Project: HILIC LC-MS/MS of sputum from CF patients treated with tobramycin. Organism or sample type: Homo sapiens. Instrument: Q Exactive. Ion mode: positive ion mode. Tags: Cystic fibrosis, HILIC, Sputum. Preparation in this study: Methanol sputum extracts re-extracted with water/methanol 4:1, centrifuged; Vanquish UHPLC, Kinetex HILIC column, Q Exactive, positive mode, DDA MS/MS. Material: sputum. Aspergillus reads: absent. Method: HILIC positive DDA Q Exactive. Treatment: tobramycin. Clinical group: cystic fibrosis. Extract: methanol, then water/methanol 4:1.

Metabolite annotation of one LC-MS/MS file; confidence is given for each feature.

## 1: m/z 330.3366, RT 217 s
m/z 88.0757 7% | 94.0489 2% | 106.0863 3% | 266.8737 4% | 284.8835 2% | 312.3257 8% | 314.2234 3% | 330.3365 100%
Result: Composition C20H44NO2+; not identified further.

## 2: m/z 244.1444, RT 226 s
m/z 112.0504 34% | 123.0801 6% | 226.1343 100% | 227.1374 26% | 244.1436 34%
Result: Best ion formula, uncertain: C14H18N3O+.

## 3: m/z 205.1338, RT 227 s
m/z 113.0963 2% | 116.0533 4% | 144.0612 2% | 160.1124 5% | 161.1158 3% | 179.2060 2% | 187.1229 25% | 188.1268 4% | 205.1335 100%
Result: Assigned ions: 187.1229 C12H15N2+, 160.1124 C11H14N+, 113.0963 C7H13O+. Composition C12H17N2O+; not identified further.

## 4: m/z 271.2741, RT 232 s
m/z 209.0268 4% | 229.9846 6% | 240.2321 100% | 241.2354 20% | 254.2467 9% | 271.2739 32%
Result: Likely formula C16H34N2O ([M+H]+, ion C16H35N2O+).
Structure candidates for C16H34N2O [M+H]+, most likely first: N-[3-(methylamino)propyl]dodecanamide, CCCCCCCCCCCC(=O)NCCCNC, p=0.30; N-(3-aminopropyl)-N-methyldodecanamide, CCCCCCCCCCCC(=O)N(C)CCCN, p=0.07; something else, p=0.63

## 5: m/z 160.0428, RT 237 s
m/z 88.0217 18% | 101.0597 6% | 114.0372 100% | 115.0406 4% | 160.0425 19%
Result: Composition C6H10NO2S+; not identified further.

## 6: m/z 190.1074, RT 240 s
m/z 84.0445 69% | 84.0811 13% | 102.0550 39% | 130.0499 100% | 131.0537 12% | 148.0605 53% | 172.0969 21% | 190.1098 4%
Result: Fragments: 148.0605 C5H10NO4+, 130.0499 C5H8NO3+, 84.0445 C4H6NO+. Composition C8H16NO4+; not identified further. Likely class: Carboxylic acids and derivatives.

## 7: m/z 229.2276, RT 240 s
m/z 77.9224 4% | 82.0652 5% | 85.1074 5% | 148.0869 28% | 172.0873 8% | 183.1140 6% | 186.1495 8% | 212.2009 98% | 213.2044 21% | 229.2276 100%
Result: Likely formula C13H28N2O ([M+H]+, ion C13H29N2O+).
Structure candidates for C13H28N2O [M+H]+, most likely first: N-(3-aminopropyl)decanamide, CCCCCCCCCC(=O)NCCCN, p=0.12; N-(2-aminoethyl)undecanamide, CCCCCCCCCCC(=O)NCCN, p=0.06; CCCCCCCNC(=O)CCCCCN (in silico), p=0.03; something else, p=0.79

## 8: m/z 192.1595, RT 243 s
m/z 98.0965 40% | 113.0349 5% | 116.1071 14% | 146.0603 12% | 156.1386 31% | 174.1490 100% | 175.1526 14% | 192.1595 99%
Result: Triisopropanolamine, C9H21NO3, [M+H]+, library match (level 2). SMILES CC(O)CN(CC(C)O)CC(C)O

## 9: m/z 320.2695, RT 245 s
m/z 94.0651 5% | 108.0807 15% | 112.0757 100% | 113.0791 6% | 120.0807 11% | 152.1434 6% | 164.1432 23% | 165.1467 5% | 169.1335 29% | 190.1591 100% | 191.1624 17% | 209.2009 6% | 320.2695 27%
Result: Fragment formulas: 190.1591 C13H20N+, 112.0757 C6H10NO+. Level 4: C19H33N3O | [M+H]+.

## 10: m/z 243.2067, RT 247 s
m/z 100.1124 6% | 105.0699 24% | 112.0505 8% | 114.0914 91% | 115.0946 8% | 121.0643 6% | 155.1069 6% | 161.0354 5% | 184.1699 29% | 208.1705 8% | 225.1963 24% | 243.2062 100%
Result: Likely formula C13H26N2O2 ([M+H]+, ion C13H27N2O2+).
Structure candidates for C13H26N2O2 [M+H]+, most likely first: 6-amino-N-(6-oxoheptyl)hexanamide, CC(=O)CCCCCNC(=O)CCCCCN, p=0.10; CCCCCCC(=O)NCCCCNC(C)=O (in silico), p=0.04; something else, p=0.86

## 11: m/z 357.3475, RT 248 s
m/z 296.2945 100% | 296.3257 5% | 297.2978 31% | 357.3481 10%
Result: Composition C21H45N2O2+; not identified further.
Structure candidates for C21H44N2O2 [M+H]+, most likely first: 3-(hexadecanoylamino)-N,N-dimethylpropan-1-amine oxide, CCCCCCCCCCCCCCCC(=O)NCCC[N+](C)(C)[O-], p=0.13; N-[2-(2-hydroxyethylamino)ethyl]heptadecanamide, CCCCCCCCCCCCCCCCC(=O)NCCNCCO, p=0.06; N-[3-(2-hydroxyethylamino)propyl]hexadecanamide, CCCCCCCCCCCCCCCC(=O)NCCCNCCO, p=0.06; something else, p=0.75

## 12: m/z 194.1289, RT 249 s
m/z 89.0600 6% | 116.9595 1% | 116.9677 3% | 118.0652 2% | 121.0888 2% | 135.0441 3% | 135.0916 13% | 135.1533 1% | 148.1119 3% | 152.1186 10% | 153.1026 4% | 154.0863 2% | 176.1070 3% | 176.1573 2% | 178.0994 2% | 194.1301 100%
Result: Composition C10H16N3O+; not identified further.

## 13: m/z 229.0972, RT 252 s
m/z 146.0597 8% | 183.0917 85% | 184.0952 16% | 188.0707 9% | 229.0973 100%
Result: Best ion formula, uncertain: C13H13N2O2+.

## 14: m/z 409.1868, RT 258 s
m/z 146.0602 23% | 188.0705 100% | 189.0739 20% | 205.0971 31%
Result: Fragments: 205.0971 C11H13N2O2+, 188.0705 C11H10NO2+, 146.0602 C9H8NO+. Composition C22H25N4O4+; not identified further. Likely class: Indoles and derivatives.
Structure candidates for C11H12N2O2 [2M+H]+, most likely first: Tryptophan, NC(Cc1c[nH]c2ccccc12)C(=O)O, p=0.30; something else, p=0.70

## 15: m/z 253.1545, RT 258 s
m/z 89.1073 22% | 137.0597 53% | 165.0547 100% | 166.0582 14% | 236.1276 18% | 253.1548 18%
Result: Likely formula C13H20N2O3 ([M+H]+, ion C13H21N2O3+).

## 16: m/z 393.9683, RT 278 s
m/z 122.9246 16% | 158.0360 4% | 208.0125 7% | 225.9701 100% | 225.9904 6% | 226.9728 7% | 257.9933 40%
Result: C8H11BrF2N3O8+ fits the precursor and fragments; [M+H]+ of C8H10BrF2N3O8. Structure not assigned.

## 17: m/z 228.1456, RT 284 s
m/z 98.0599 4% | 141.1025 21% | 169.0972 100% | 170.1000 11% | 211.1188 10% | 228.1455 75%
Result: Fragments: 211.1188 C9H15N4O2+, 169.0972 C8H13N2O2+, 141.1025 C7H13N2O+. Likely formula C9H17N5O2 ([M+H]+, ion C9H18N5O2+). Likely class: Carboxylic acids and derivatives.
Structure candidates for C9H17N5O2 [M+H]+, most likely first: CC1NC(=O)C(CCCNC(=N)N)NC1=O (in silico), p=0.15; something else, p=0.85

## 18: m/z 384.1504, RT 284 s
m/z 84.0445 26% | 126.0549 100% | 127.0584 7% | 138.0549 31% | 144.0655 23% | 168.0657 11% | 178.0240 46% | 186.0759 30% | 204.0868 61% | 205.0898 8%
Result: Assigned ions: 204.0868 C8H14NO5+, 138.0549 C7H8NO2+, 126.0549 C6H8NO2+. Gal.beta.1-4GlcNAc, CC(=O)NC1C(O)OC(CO)C(OC2OC(CO)C(O)C(O)C2O)C1O or a close isomer (C14H25NO11, [M+H]+).
Structure candidates for C14H25NO11 [M+H]+, most likely first: GlcNAcbeta1-3Galbeta, CC(=O)NC1C(OC2C(O)C(O)OC(CO)C2O)OC(CO)C(O)C1O, p=0.20; Glycan Lacto-N-biose, CC(=O)NC1C(O)OC(CO)C(O)C1OC1OC(CO)C(O)C(O)C1O, p=0.11; beta-GalpNAc-(1->2)-Galp, CC(=O)NC1C(OC2C(O)OC(CO)C(O)C2O)OC(CO)C(O)C1O, p=0.10; alpha-GlcpNAc-(1->1)-Glcp, CC(=O)NC1C(OC2OC(CO)C(O)C(O)C2O)OC(CO)C(O)C1O, p=0.07; Gal.beta.1-4GlcNAc, CC(=O)NC1C(O)OC(CO)C(OC2OC(CO)C(O)C(O)C2O)C1O, p=0.06; something else, p=0.46

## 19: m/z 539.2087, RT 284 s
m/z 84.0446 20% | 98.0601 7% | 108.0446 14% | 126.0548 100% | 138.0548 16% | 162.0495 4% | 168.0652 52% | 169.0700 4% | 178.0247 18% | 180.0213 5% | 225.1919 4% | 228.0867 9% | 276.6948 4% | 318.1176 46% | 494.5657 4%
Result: Likely formula C21H34N2O14 ([M+H]+, ion C21H35N2O14+). Likely class: Organooxygen compounds.
Structure candidates for C21H34N2O14 [M+H]+, most likely first: (DAG)(NAM)-None, CC(=O)NC1C(OC2C(CO)OC(O)C(NC(C)=O)C2OC(C)C(=O)O)OC(COC(C)=O)C(O)C1O, p=0.12; CC(=O)NC1C(O)OC(CO)C(OC2OC(COC(C)=O)C(O)C(OC(C)C(=O)O)C2NC(C)=O)C1O (in silico), p=0.08; (NAG)(DAM)-None, CC(=O)NC1C(OC2C(COC(C)=O)OC(O)C(NC(C)=O)C2OC(C)C(=O)O)OC(CO)C(O)C1O, p=0.05; something else, p=0.75

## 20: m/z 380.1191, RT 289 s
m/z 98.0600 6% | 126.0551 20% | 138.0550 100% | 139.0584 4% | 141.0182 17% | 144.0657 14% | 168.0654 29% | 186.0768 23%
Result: Composition C14H22NO11+; not identified further. Likely class: Organooxygen compounds.

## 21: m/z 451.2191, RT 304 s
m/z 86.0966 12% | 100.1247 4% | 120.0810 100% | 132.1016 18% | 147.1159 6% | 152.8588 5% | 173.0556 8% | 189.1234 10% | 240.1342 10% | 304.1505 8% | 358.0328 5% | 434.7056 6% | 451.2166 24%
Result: Assigned ions: 240.1342 C11H18N3O3+, 189.1234 C8H17N2O3+, 173.0556 C6H9N2O4+, 132.1016 C6H14NO2+, 120.0810 C8H10N+, 86.0966 C5H12N+. Likely formula C21H30N4O7 ([M+H]+, ion C21H31N4O7+). Likely class: Polypeptides.
Structure candidates for C21H30N4O7 [M+H]+, most likely first: CC(C)CC(NC(=O)CNC(=O)C(CC(=O)O)NC(=O)C(N)Cc1ccccc1)C(=O)O (in silico), p=0.07; CCC(C)C(NC(=O)CNC(=O)C(CC(=O)O)NC(=O)C(N)Cc1ccccc1)C(=O)O (in silico), p=0.03; something else, p=0.90

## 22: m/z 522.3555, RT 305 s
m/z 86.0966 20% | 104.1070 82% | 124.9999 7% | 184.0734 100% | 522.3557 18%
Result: lysophosphatidylcholine; LPC 18:1; C26H52NO7P; [M+H]+.
